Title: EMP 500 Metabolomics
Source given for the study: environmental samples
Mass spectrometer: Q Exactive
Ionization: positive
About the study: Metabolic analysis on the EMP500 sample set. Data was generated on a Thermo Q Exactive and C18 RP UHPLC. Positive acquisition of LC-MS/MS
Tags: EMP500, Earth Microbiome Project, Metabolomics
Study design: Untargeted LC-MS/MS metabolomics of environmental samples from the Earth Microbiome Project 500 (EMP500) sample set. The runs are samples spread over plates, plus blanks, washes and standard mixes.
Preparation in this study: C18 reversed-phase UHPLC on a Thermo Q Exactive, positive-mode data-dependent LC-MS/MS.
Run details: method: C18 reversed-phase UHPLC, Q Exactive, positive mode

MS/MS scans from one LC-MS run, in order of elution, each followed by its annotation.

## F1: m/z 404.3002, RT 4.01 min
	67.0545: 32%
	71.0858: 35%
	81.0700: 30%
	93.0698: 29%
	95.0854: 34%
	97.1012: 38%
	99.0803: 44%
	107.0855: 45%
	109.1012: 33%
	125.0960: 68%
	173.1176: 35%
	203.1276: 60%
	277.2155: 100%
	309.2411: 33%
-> Ion C21H42NO6+, likely [M+NH4]+ of C21H38O6; structure open. Likely class: Fatty Acyls. (p = 0.98).
Peaks: 309.2411 C19H33O3+ loss of C2H9NO3; 277.2155 C18H29O2+; 203.1276 C10H19O4+; 173.1176 C9H17O3+; 125.0960 C8H13O+; 109.1012 C8H13+; 107.0855 C8H11+; 99.0803 C6H11O+; 97.1012 C7H13+; 95.0854 C7H11+; 93.0698 C7H9+; 81.0700 C6H9+; 71.0858 C5H11+; 67.0545 C5H7+

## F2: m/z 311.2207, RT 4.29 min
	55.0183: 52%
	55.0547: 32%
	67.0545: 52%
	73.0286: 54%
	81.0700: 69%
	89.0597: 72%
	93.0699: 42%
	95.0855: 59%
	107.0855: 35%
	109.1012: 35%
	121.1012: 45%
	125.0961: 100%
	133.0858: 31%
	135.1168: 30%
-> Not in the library, but it fragments like FA 18:2;O offset by +13.9793 = +O -H2. (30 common, 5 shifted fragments) That gives C18H30O4 ([M+H]+). Treat the relationship as a lead only.
Peaks: 135.1168 C10H15+; 125.0961 C8H13O+; 121.1012 C9H13+; 109.1012 C8H13+; 107.0855 C8H11+; 95.0855 C7H11+; 93.0699 C7H9+; 81.0700 C6H9+; 67.0545 C5H7+; 55.0547 C4H7+; 55.0183 C3H3O+

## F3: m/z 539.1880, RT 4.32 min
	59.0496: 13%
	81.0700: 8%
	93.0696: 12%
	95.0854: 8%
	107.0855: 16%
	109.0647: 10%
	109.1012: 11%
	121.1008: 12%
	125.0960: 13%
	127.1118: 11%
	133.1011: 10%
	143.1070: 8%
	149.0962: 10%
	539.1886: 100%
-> Ion C27H32NaO10+, likely [M+Na]+ of C27H32O10; structure open. Likely class: Benzene and substituted derivatives. Another ion of the same compound would help confirm this. (p = 0.91).
Peaks: 539.1886 C27H32NaO10+ precursor; 149.0962 C10H13O+; 143.1070 C8H15O2+; 133.1011 C10H13+; 127.1118 C8H15O+; 125.0960 C8H13O+; 121.1008 C9H13+; 109.1012 C8H13+; 109.0647 C7H9O+; 107.0855 C8H11+; 95.0854 C7H11+; 93.0696 C7H9+; 81.0700 C6H9+; 59.0496 C3H7O+

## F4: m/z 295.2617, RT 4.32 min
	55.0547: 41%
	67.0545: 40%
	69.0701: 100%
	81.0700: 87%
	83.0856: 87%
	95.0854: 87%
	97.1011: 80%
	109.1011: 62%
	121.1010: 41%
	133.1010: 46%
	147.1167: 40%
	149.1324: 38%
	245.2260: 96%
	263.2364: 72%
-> Composition C19H35O2+; not identified further. Likely class: Fatty Acyls. (p = 1.00).
Peaks: 263.2364 C18H31O+ loss of CH4O; 245.2260 C18H29+ loss of CH6O2; 149.1324 C11H17+; 147.1167 C11H15+; 133.1010 C10H13+; 121.1010 C9H13+; 109.1011 C8H13+; 97.1011 C7H13+; 95.0854 C7H11+; 83.0856 C6H11+; 81.0700 C6H9+; 69.0701 C5H9+; 67.0545 C5H7+; 55.0547 C4H7+

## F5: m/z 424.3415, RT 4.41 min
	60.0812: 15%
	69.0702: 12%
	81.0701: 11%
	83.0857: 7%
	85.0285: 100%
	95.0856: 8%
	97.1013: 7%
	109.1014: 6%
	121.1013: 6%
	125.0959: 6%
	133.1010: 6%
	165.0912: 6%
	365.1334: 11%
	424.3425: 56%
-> Composition C25H46NO4+; not identified further. (p = 1.00).
Peaks: 424.3425 C25H46NO4+ precursor; 165.0912 C10H13O2+; 133.1010 C10H13+; 125.0959 C8H13O+; 121.1013 C9H13+; 109.1014 C8H13+; 97.1013 C7H13+; 95.0856 C7H11+; 85.0285 C4H5O2+; 83.0857 C6H11+; 81.0701 C6H9+; 69.0702 C5H9+; 60.0812 C3H10N+

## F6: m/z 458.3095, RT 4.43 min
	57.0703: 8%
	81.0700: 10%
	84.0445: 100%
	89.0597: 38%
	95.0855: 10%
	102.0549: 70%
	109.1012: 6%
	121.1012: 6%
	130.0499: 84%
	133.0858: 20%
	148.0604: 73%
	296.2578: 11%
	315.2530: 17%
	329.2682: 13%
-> Ion C24H44NO7+, likely [M+H]+ of C24H43NO7; structure open. Likely class: Carboxylic acids and derivatives. (p = 0.98).
Peaks: 329.2682 C19H37O4+; 315.2530 C18H35O4+; 296.2578 C18H34NO2+; 148.0604 C5H10NO4+; 130.0499 C5H8NO3+; 121.1012 C9H13+; 109.1012 C8H13+; 102.0549 C4H8NO2+; 95.0855 C7H11+; 84.0445 C4H6NO+; 81.0700 C6H9+; 57.0703 C4H9+
Possible structures for C24H43NO7 [M+H]+ (probability): 0.07 O=C(O)CCCCCCCCCCCCCCCCCC(=O)NC(CCC(=O)O)C(=O)O (in silico); 0.04 COC(=O)CCCCCCCCCCCCCCCCC(=O)NC(CCC(=O)O)C(=O)O (in silico); 0.03 COC(=O)CCC(NC(=O)CCCCCCCCCCCCCCCCC(=O)O)C(=O)O (in silico); 0.86 none of these

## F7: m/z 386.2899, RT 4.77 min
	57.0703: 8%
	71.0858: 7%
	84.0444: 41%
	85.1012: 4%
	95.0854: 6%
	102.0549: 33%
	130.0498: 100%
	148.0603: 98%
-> C21H39NO5, [M+H]+, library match (level 2). SMILES CCCCCCCCCCCCCCCC(=O)NC(CCC(=O)O)C(=O)O Chain isomers are possible.
Peaks: 148.0603 C5H10NO4+; 130.0498 C5H8NO3+; 102.0549 C4H8NO2+; 95.0854 C7H11+; 85.1012 C6H13+; 84.0444 C4H6NO+

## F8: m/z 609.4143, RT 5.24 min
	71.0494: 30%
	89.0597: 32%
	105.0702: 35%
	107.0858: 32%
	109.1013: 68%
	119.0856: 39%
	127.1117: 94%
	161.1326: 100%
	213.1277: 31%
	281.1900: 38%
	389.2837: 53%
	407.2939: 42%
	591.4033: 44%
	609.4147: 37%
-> Composition C38H57O6+; not identified further. (p = 0.91).
Peaks: 609.4147 C38H57O6+ precursor; 591.4033 C38H55O5+ loss of H2O; 407.2939 C28H39O2+; 389.2837 C28H37O+; 281.1900 C20H25O+; 213.1277 C15H17O+; 161.1326 C12H17+; 127.1117 C8H15O+; 119.0856 C9H11+; 109.1013 C8H13+; 107.0858 C8H11+; 105.0702 C8H9+; 71.0494 C4H7O+

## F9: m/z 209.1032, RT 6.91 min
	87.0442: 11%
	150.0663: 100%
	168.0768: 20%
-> Tentative composition C9H13N4O2+. (p = 0.63).
Peaks: 168.0768 C7H10N3O2+ loss of C2H3N; 150.0663 C7H8N3O+ loss of C2H5NO; 87.0442 C4H7O2+
